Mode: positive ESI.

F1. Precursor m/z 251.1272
over 25%: 195.064 [C10H11O4+ (loss of C4H8)]. 5 to 25%: 137.059 [C8H9O2+ (loss of C6H10O2)], 153.054 [C8H9O3+ (loss of C6H10O)], 177.055 [C10H9O3+ (loss of C4H10O)], 196.067, 251.127 [precursor].
What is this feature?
Ion C14H19O4+, likely [M+H]+ of C14H18O4; structure open. (p = 0.98). Observed at 365 s.

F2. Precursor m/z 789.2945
over 25%: 207.063 [C11H11O4+], 249.112 [C14H17O4+]. 5 to 25%: 175.036, 208.067, 250.114, 267.123 [C14H19O5+], 351.111 [C10H23O13+], 369.118 [C17H21O9+], 370.119, 455.165, 635.231 [C31H39O14+ (loss of C8H10O3)]. up to 5%: 229.084 [C14H13O3+], 456.180, 457.185 [C25H29O8+].
Annotation?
Ion C39H49O17+, likely [M+H]+ of C39H48O17; structure open. (p = 0.95). Observed at 206 s.
Ranked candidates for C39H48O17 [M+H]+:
COc1cc(C=CC(=O)OCC2OC(OCC3C(CO)Cc4cc(OC)c(O)c(OC)c4C3c3cc(OC)c(O)c(OC)c3)C(O)C(O)C2O)cc(OC)c1O (0.48)
COc1cc(C=CC(=O)OCC2OC(OCC3C(Cc4cc(OC)c(O)c(OC)c4)COC3c3cc(OC)c(O)c(OC)c3)C(O)C(O)C2O)cc(OC)c1O (0.06)
COc1cc(C=CC(=O)OCC2OC(OCC3C(OC)Cc4cc(OC)c(O)c(OC)c4C3c3cc(OC)c(O)c(OC)c3)C(O)C(O)C2O)cc(OC)c1O (0.06)
not listed (0.40)

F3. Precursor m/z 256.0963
over 25%: 256.096 [precursor]. 5 to 25%: 213.078, 241.074. up to 5%: 180.043, 184.077 [C12H10NO+ (loss of C3H4O2)], 195.066, 198.054 [C12H8NO2+ (loss of C3H6O)], 210.086, 211.063, 212.071 [C13H10NO2+ (loss of C2H4O)], 214.081, 224.069 [C14H10NO2+ (loss of CH4O)], 226.052, 234.935, 242.077.
Best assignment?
Ion C15H14NO3+, likely [M+H]+ of C15H13NO3; structure open. (p = 0.97). Observed at 335 s.

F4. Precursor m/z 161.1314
over 25%: 105.069 [C8H9+ (loss of C4H8)], 161.131 [precursor]. 5 to 25%: 95.084 [C7H11+ (loss of C5H6)], 106.073, 119.085 [C9H11+ (loss of C3H6)], 131.088, 133.102 [C10H13+ (loss of C2H4)], 154.976.
Best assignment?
Ion formula C12H17+; adduct and structure open. (p = 1.00). Observed at 303 s.
Ranked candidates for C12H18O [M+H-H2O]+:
1-ethenyl-2-methyl-5-prop-1-en-2-ylcyclohex-2-en-1-ol, C=CC1(O)CC(C(=C)C)CC=C1C (0.05)
CC1(C)C2CC=C(C3(O)CC3)C1C2 (0.05)
not listed (0.90)

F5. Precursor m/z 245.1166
over 25%: 189.055 [C11H9O3+ (loss of C4H8)], 245.116 [precursor]. 5 to 25%: 131.048 [C9H7O+ (loss of C6H10O2)], 159.042, 160.076, 161.060 [C10H9O2+ (loss of C5H8O)], 182.036, 187.037 [C11H7O3+ (loss of C4H10)], 190.063, 202.993, 204.110, 205.090, 213.955, 218.060, 226.004, 226.871, 235.034. up to 5%: 124.084, 129.050, 163.001, 186.107, 189.093, 197.059 [C13H9O2+ (loss of C2H8O)], 198.184, 201.042, 210.036, 213.080, 214.928, 215.066, 216.095, 229.064, 229.091.
Which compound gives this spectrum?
Ion C15H17O3+, likely [M+H]+ of C15H16O3; structure open. Class: Coumarins and derivatives. (p = 0.90). Observed at 413 s.
Ranked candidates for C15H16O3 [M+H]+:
Osthole, COc1ccc2ccc(=O)oc2c1CC=C(C)C (0.36)
7-methoxy-8-pent-2-enylchromen-2-one, CCC=CCc1c(OC)ccc2ccc(=O)oc12 (0.04)
7-methoxy-8-(3-methylbut-3-enyl)chromen-2-one, C=C(C)CCc1c(OC)ccc2ccc(=O)oc12 (0.04)
not listed (0.56)

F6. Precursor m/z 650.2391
over 25%: 338.103 [C19H16NO5+], 650.240 [precursor]. 5 to 25%: 310.109 [C18H16NO4+], 339.108, 340.117 [C19H18NO5+]. up to 5%: 255.065 [C15H11O4+], 257.087 [C8H17O9+], 267.055, 272.054 [C14H10NO5+], 280.062 [C16H10NO4+], 284.053 [C15H10NO5+], 297.115 [C11H21O9+], 310.073 [C17H12NO5+], 311.111, 313.142 [C19H21O4+], 324.085 [C18H14NO5+], 341.119.
What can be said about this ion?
Ion formula C38H36NO9+; adduct and structure open. (p = 0.95). Observed at 568 s.

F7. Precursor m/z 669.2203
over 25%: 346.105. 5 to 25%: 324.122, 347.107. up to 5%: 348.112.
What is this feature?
Ion formula C38H34N2NaO8+; adduct and structure open. (p = 0.94). Observed at 398 s.

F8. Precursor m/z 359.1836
over 25%: 313.143 [C19H21O4+ (loss of C2H6O)]. 5 to 25%: 175.038 [C10H7O3+ (loss of C11H20O2)], 215.032 [C12H7O4+ (loss of C9H20O)], 229.090, 257.081 [C15H13O4+ (loss of C6H14O)], 268.085, 271.094 [C16H15O4+ (loss of C5H12O)], 314.143, 316.090, 321.145. up to 5%: 229.051 [C13H9O4+ (loss of C8H18O)].
What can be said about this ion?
Ion C21H27O5+, likely [M+H]+ of C21H26O5; structure open. Class: Coumarins and derivatives. (p = 0.94). Observed at 486 s.

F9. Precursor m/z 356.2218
over 25%: 135.044 [C8H7O2+], 356.224 [precursor]. 5 to 25%: 194.080 [C10H12NO3+ (loss of C12H18)], 349.054, 354.137.
Annotation?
Ion formula C22H30NO3+; adduct and structure open. (p = 0.93). Observed at 419 s.

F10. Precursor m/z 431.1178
over 25%: 183.064 [C9H11O4+]. 5 to 25%: 165.054 [C9H9O3+], 184.068, 431.118 [precursor].
Which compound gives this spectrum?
Ion C18H23O12+, likely [M+H]+ of C18H22O12; structure open. Class: Organooxygen compounds. (p = 0.93). Observed at 173 s.

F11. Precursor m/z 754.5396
over 25%: 754.544 [precursor]. up to 5%: 174.028, 184.074, 234.131 [C10H20NO5+], 239.050, 254.842, 262.868, 281.074, 313.080, 313.219, 332.090, 332.297 [C22H38NO+], 337.152, 381.153, 480.674, 489.652, 493.214, 497.261 [C26H42O7P+], 497.293, 498.307, 510.302, 559.259, 613.668, 613.824, 628.786, 639.272, 662.596, 668.767, 671.269, 673.447, 688.545, 690.468, 716.127, 736.537, 741.020, 751.510.
What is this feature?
Lipid: PC 34:4 (C42H76NO8P, [M+H]+). Observed at 677 s.

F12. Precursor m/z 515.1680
over 25%: 269.077 [C14H14NaO4+], 287.090. 5 to 25%: 229.081 [C12H14NaO3+], 247.097 [C14H15O4+], 270.080, 288.097, 310.101, 512.153. up to 5%: 267.064, 285.056, 515.166 [precursor].
What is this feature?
Ion formula C28H28NaO8+; adduct and structure open. (p = 0.90). Observed at 190 s.

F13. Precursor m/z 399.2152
over 25%: 381.205 [C24H29O4+ (loss of H2O)]. 5 to 25%: 81.070 [C6H9+], 157.100 [C12H13+], 182.966, 241.050 [C14H9O4+ (loss of C10H22O)], 283.097 [C17H15O4+ (loss of C7H16O)], 292.086, 293.908, 306.165, 313.109 [C18H17O5+ (loss of C6H14)], 313.143 [C19H21O4+ (loss of C5H10O)], 314.149, 339.156 [C21H23O4+ (loss of C3H8O)], 359.876, 375.974, 382.217, 399.212 [precursor]. up to 5%: 185.100, 185.135, 203.072 [C12H11O3+ (loss of C12H20O2)], 226.095, 260.088, 272.069, 275.075, 299.892, 325.141 [C20H21O4+ (loss of C4H10O)], 347.808, 351.138, 351.842, 353.172 [C22H25O4+ (loss of C2H6O)], 375.383, 397.139, 397.259.
Identity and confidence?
Best ion formula, uncertain: C24H31O5+. (p = 0.75). Observed at 510 s.

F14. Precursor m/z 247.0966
over 25%: 247.096 [precursor]. 5 to 25%: 175.038 [C10H7O3+ (loss of C4H8O)], 176.046, 214.062, 229.086 [C14H13O3+ (loss of H2O)]. up to 5%: 81.032, 104.130, 112.879, 116.060, 116.930, 133.029, 147.044 [C9H7O2+ (loss of C5H8O2)], 148.051, 152.048, 155.073, 158.071, 166.957, 177.050, 178.121, 183.076, 185.053, 186.067, 189.058, 189.118, 190.063, 191.985, 199.041, 211.076 [C14H11O2+ (loss of 2 H2O)], 213.055 [C13H9O3+ (loss of CH6O)], 215.066, 221.052, 223.080, 230.086, 230.148, 236.093, 236.953.
Annotation?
Formula C14H14O4, ion [M+H]+. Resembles Marmesin (CC(C)(O)C1Cc2cc3ccc(=O)oc3cc2O1) but not peak for peak; possibly an isomer. The spectrum does not separate it from Aegelinol (CC1(C)Oc2cc3oc(=O)ccc3cc2CC1O). Observed at 189 s.

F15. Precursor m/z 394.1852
over 25%: 205.049 [C11H9O4+ (loss of C9H19NO3)], 257.079, 275.091 [C15H15O5+ (loss of C5H13NO2)], 359.148 [C20H23O6+ (loss of H2O + NH3)], 377.156 [C20H25O7+ (loss of NH3)]. 5 to 25%: 199.038 [C12H7O3+ (loss of C8H21NO4)], 217.048 [C12H9O4+ (loss of C8H19NO3)], 229.088, 233.039, 233.081 [C13H13O4+ (loss of C7H15NO3)], 242.061, 247.095 [C14H15O4+ (loss of C6H13NO3)], 257.157, 258.083, 259.097 [C15H15O4+ (loss of C5H13NO3)], 276.095, 281.074, 301.041, 349.060, 359.087, 360.155, 377.099, 378.160, 386.127. up to 5%: 89.060 [C4H9O2+], 151.894, 183.037, 189.043, 214.062, 225.129, 296.284, 318.186, 331.890.
Which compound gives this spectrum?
Ion C20H28NO7+, likely [M+NH4]+ of C20H24O7; structure open. (p = 0.97). Observed at 383 s.
Ranked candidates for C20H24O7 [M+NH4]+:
Grandmarin isovalerate, COc1cc2c(c3oc(=O)ccc13)C(O)C(OC(=O)CC(C)C)C(C)(C)O2 (0.06)
COc1ccc2ccc(=O)oc2c1C1OC1C(C)(O)COC(=O)CC(C)C (0.04)
not listed (0.90)

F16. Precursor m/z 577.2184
over 25%: 577.220 [precursor]. 5 to 25%: 265.083 [C15H14NaO3+], 335.125, 453.166. up to 5%: 266.084, 281.114 [C16H18NaO3+], 296.084, 299.056 [C16H11O6+], 306.101, 315.106, 315.316, 321.993, 335.086 [C18H16NaO5+], 336.126, 340.171, 349.144 [C22H21O4+], 364.123, 381.207 [C24H29O4+ (loss of C10H5NaO3)], 382.209, 419.838, 427.153, 437.217, 437.715, 453.668, 456.236, 465.346, 473.680, 474.789, 491.784, 518.499, 522.605, 552.158, 557.340, 574.208, 574.716, 575.216.
What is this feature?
Ion C34H34NaO7+, likely [M+Na]+ of C34H34O7; structure open. Class: Coumarins and derivatives. (p = 0.93). Observed at 576 s.
Ranked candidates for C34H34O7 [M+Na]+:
C=CC(C)(C)c1c2c3c(c4ccc(=O)oc14)OC(C)(C=Cc1c(OC)ccc4ccc(=O)oc14)CC3CC(C)(C)O2 (0.12)
C=CC(C)(C)c1c2c3c(c4ccc(=O)oc14)OC(C)(C=Cc1cc4ccc(=O)oc4cc1OC)CC3CC(C)(C)O2 (in silico) (0.07)
not listed (0.81)

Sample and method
Sample origin: Citrus sinensis
Instrument: maXis 4G
Preparation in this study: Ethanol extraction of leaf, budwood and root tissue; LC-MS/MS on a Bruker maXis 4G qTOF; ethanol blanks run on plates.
Setting: orchard grove
Disease rating: 1.5
Strain: Hamlin scion
Material: Roots
Genotype: rootstock Swingle
Extract: ethanol
Health: Survivor
Data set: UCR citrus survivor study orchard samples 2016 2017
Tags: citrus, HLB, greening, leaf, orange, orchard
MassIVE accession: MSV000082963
